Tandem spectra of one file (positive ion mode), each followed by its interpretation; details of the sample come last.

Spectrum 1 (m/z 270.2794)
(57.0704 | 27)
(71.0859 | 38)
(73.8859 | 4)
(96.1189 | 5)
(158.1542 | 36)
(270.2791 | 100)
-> C17H36NO+; most likely C17H35NO as [M+H]+. No structure assigned. Estimated probability 0.97. Elutes at 7.8 min.
Structure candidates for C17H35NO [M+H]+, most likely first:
- N,N-bis(2-ethylhexyl)formamide, CCCCC(CC)CN(C=O)CC(CC)CCCC (28%)
- N,N-dioctylformamide, CCCCCCCCN(C=O)CCCCCCCC (6%)
- N-octylnonanamide, CCCCCCCCNC(=O)CCCCCCCC (4%)
- something else (62%)

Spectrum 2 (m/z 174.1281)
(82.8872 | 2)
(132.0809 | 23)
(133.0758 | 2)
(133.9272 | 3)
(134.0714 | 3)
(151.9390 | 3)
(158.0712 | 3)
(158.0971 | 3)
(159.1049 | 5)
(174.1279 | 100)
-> Fragment formulas: 158.0971 C11H12N+, 132.0809 C9H10N+. C12H16N+; most likely C12H15N as [M+H]+. No structure assigned. Estimated probability 0.98. Elutes at 9.3 min.
Structure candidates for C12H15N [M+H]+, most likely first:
- 2,2,4-Trimethyl-1,2-dihydroquinoline, CC1=CC(C)(C)Nc2ccccc21 (38%)
- something else (62%)

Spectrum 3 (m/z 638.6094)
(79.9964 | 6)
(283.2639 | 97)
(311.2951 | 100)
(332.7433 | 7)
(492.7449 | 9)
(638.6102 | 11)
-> Composition C40H80NO4+; not identified further. Estimated probability 0.93. Elutes at 9.4 min.

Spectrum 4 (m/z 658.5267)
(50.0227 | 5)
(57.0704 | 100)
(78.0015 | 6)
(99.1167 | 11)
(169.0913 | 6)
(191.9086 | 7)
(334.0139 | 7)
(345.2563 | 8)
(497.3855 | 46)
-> Peaks explained: 497.3855 C29H53O6+, 99.1167 C7H15+, 57.0704 C4H9+. C37H72NO8+; most likely C37H68O8 as [M+NH4]+. No structure assigned. Class: Carboxylic acids and derivatives. Estimated probability 0.95. Elutes at 10.0 min.
Structure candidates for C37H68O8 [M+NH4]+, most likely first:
- CCCCC(CC)C(=O)OCC(COC(=O)C(CC)CCCC)(COC(=O)C(CC)CCCC)COC(=O)C(CC)CCCC (48%)
- CCCC(CCC)C(=O)OCC(COC(=O)C(CCC)CCC)(COC(=O)C(CCC)CCC)COC(=O)C(CCC)CCC (11%)
- CC(C)CC(C)(C)C(=O)OCC(COC(=O)C(C)(C)CC(C)C)(COC(=O)C(C)(C)CC(C)C)COC(=O)C(C)(C)CC(C)C (3%)
- CC(C)C(C(=O)OCC(COC(=O)C(C(C)C)C(C)C)(COC(=O)C(C(C)C)C(C)C)COC(=O)C(C(C)C)C(C)C)C(C)C (3%)
- something else (35%)

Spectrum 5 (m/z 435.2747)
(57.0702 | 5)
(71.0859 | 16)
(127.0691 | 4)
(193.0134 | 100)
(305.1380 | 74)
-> C25H39O6+; most likely C25H38O6 as [M+H]+. No structure assigned. Class: Benzene and substituted derivatives. Estimated probability 0.98. Elutes at 10.2 min.
Structure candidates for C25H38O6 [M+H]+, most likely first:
- 2,5-bis(2-ethylhexoxycarbonyl)benzoic acid, CCCCC(CC)COC(=O)c1ccc(C(=O)OCC(CC)CCCC)c(C(=O)O)c1 (10%)
- 2,4-Di-(2-ethylhexyl) trimellitate, CCCCC(CC)COC(=O)c1ccc(C(=O)O)c(C(=O)OCC(CC)CCCC)c1 (6%)
- 3,4-bis(2-ethylhexoxycarbonyl)benzoic acid, CCCCC(CC)COC(=O)c1ccc(C(=O)O)cc1C(=O)OCC(CC)CCCC (6%)
- 2,5-bis(octoxycarbonyl)benzoic acid, CCCCCCCCOC(=O)c1ccc(C(=O)OCCCCCCCC)c(C(=O)O)c1 (4%)
- something else (74%)

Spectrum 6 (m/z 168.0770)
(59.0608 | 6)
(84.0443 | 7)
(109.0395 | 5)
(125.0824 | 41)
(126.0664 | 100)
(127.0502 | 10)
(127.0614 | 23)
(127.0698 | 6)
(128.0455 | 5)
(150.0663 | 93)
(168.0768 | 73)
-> C7H10N3O2+; most likely C7H9N3O2 as [M+H]+. No structure assigned. Estimated probability 0.98. Elutes at 11.7 min.

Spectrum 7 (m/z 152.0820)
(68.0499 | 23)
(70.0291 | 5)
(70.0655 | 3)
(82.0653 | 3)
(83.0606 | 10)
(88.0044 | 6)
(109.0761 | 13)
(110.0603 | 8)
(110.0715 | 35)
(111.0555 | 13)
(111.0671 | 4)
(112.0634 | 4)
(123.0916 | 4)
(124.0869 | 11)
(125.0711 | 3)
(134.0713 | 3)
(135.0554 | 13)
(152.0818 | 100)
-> Composition C7H10N3O+; not identified further. Estimated probability 1.00. Elutes at 11.7 min.

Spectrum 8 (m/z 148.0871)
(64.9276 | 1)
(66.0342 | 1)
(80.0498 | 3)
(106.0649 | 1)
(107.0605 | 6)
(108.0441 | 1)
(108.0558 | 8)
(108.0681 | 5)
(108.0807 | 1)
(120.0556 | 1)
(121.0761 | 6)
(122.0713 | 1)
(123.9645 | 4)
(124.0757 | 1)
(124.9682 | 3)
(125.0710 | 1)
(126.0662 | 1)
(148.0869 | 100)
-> Composition C8H10N3+; not identified further. Possibly formed in the source. Estimated probability 1.00. Elutes at 11.7 min.

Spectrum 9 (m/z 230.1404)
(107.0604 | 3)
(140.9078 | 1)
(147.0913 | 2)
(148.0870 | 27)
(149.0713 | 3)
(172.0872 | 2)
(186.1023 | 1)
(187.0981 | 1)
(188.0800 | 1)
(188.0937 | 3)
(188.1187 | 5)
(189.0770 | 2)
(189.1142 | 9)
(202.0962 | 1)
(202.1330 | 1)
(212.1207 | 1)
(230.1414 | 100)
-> Assigned ions: 189.1142 C10H13N4+, 188.1187 C11H14N3+, 188.0937 C9H10N5+, 148.0870 C8H10N3+, 147.0913 C9H11N2+, 107.0604 C6H7N2+. Composition C12H16N5+; not identified further. Estimated probability 1.00. Elutes at 11.7 min.

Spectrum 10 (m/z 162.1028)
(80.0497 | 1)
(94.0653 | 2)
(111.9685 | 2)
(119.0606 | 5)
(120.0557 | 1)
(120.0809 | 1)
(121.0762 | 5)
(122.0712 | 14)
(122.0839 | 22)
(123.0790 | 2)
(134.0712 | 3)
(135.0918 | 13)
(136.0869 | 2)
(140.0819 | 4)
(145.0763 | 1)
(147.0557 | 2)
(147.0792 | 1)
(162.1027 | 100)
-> Composition C9H12N3+; not identified further. Estimated probability 1.00. Elutes at 11.7 min.

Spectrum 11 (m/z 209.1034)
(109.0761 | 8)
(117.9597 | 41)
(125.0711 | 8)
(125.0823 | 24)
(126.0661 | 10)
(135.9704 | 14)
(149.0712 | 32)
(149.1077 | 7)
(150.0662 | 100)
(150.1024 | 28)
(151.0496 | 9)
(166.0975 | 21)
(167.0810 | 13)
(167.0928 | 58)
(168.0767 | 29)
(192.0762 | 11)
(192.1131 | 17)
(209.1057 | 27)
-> Composition C9H13N4O2+; not identified further. Estimated probability 0.99. Elutes at 11.7 min.
Structure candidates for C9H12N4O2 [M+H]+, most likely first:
- N-(2-acetamido-6-methylpyrimidin-4-yl)acetamide, CC(=O)Nc1cc(C)nc(NC(C)=O)n1 (10%)
- something else (90%)

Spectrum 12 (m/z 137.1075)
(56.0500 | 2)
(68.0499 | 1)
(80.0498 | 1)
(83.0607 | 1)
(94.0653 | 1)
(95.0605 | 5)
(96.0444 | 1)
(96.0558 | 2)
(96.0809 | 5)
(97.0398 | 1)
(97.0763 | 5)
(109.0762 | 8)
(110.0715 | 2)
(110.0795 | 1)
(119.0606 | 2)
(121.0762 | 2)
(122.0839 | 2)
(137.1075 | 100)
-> Main product ions: 109.0762 C6H9N2+, 96.0809 C6H10N+, 95.0605 C5H7N2+. Composition C8H13N2+; not identified further. Estimated probability 0.98. Elutes at 11.8 min.

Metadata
MS platform: Q Exactive
Preparation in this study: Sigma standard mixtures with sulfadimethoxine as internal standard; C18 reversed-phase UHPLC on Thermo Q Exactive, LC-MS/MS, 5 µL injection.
Run type: standard
Method: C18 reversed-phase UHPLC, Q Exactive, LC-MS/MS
Material: Sigma chemical standard mixture
Title: ONR - Primary - Standards
Keywords: metabolomics, ONR, SEED, Standards
